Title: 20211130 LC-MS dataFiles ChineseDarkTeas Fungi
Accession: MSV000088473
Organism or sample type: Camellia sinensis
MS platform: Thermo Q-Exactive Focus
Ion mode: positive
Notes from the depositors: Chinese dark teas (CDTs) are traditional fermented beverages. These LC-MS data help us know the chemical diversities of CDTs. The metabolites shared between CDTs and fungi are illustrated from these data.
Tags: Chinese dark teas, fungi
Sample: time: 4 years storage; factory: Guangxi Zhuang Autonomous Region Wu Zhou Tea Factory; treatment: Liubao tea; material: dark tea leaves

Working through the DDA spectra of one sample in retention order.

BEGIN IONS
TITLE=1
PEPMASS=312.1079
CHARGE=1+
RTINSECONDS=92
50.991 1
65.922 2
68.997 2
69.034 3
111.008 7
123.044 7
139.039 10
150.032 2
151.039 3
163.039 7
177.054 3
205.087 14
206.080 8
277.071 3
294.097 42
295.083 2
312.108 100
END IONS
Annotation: The ion is C14H18NO7+.
Fragment ions: 312.108 C14H18NO7+ (precursor) | 295.083 C14H15O7+ | 294.097 C14H16NO6+ | 277.071 C14H13O6+ | 205.087 C12H13O3+ | 177.054 C10H9O3+ | 163.039 C9H7O3+ | 151.039 C8H7O3+ | 139.039 C7H7O3+ | 123.044 C7H7O2+ | 111.008 C5H3O3+ | 69.034 C4H5O+ | 68.997 C3HO2+

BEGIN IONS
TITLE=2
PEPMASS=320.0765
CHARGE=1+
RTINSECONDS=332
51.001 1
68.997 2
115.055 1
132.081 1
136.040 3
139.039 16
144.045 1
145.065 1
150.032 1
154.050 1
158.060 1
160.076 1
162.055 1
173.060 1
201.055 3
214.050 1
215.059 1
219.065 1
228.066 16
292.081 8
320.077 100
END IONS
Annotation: Ion formula probably C15H14NO7+.
Fragment ions: 320.077 C15H14NO7+ (precursor) | 292.081 C14H14NO6+ | 228.066 C13H10NO3+ | 219.065 C12H11O4+ | 214.050 C12H8NO3+ | 201.055 C12H9O3+ | 173.060 C11H9O2+ | 162.055 C9H8NO2+ | 160.076 C10H10NO+ | 158.060 C10H8NO+ | 154.050 C7H8NO3+ | 145.065 C10H9O+ | 144.045 C9H6NO+ | 139.039 C7H7O3+ | 136.040 C7H6NO2+ | 132.081 C9H10N+ | 115.055 C9H7+ | 68.997 C3HO2+

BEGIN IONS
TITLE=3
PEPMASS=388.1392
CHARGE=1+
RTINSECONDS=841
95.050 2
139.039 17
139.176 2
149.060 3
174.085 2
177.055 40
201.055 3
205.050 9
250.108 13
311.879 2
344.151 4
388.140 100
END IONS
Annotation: The ion is C20H22NO7+.
Fragment ions: 388.140 C20H22NO7+ (precursor) | 250.108 C13H16NO4+ | 205.050 C11H9O4+ | 201.055 C12H9O3+ | 177.055 C10H9O3+ | 149.060 C9H9O2+ | 139.039 C7H7O3+ | 95.050 C6H7O+

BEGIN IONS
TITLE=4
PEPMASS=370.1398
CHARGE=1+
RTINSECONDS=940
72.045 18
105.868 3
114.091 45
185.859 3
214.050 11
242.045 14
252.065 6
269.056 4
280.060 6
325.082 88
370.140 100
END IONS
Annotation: Ion formula probably C19H20N3O5+.
Fragment ions: 370.140 C19H20N3O5+ (precursor) | 325.082 C17H13N2O5+ | 280.060 C16H10NO4+ | 269.056 C14H9N2O4+ | 242.045 C13H8NO4+ | 214.050 C12H8NO3+ | 114.091 C6H12NO+ | 72.045 C3H6NO+

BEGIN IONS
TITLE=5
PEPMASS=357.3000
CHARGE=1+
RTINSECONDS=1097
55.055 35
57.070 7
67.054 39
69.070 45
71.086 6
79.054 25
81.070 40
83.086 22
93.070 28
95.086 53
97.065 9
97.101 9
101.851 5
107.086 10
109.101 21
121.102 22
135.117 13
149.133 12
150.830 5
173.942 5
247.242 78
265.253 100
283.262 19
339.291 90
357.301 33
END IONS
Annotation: The ion is C21H41O4+.
Fragment ions: 357.301 C21H41O4+ (precursor) | 339.291 C21H39O3+ | 265.253 C18H33O+ | 247.242 C18H31+ | 149.133 C11H17+ | 135.117 C10H15+ | 121.102 C9H13+ | 109.101 C8H13+ | 107.086 C8H11+ | 97.101 C7H13+ | 97.065 C6H9O+ | 95.086 C7H11+ | 93.070 C7H9+ | 83.086 C6H11+ | 81.070 C6H9+ | 79.054 C6H7+ | 71.086 C5H11+ | 69.070 C5H9+ | 67.054 C5H7+ | 57.070 C4H9+ | 55.055 C4H7+

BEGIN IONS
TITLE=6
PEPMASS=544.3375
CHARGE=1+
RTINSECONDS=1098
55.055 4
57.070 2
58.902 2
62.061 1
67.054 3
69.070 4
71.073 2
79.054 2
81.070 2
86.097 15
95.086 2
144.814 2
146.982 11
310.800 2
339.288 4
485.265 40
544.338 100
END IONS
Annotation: Ion C26H52NNaO7P+, likely [M+Na]+ of C26H52NO7P; structure open. Class: Glycerophospholipids.
Fragment ions: 544.338 C26H52NNaO7P+ (precursor) | 485.265 C23H43NaO7P+ | 339.288 C19H40NaO3+ | 146.982 C2H5NaO4P+ | 95.086 C7H11+ | 86.097 C5H12N+ | 81.070 C6H9+ | 79.054 C6H7+ | 69.070 C5H9+ | 67.054 C5H7+ | 57.070 C4H9+ | 55.055 C4H7+

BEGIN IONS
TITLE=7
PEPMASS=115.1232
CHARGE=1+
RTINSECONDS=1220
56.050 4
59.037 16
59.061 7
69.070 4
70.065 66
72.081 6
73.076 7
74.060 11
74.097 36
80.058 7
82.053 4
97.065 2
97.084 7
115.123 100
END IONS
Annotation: The ion is C6H15N2+. Class: Organonitrogen compounds.
Fragment ions: 115.123 C6H15N2+ (precursor) | 74.097 C4H12N+ | 73.076 C3H9N2+ | 72.081 C4H10N+ | 70.065 C4H8N+ | 69.070 C5H9+ | 59.061 C2H7N2+ | 56.050 C3H6N+
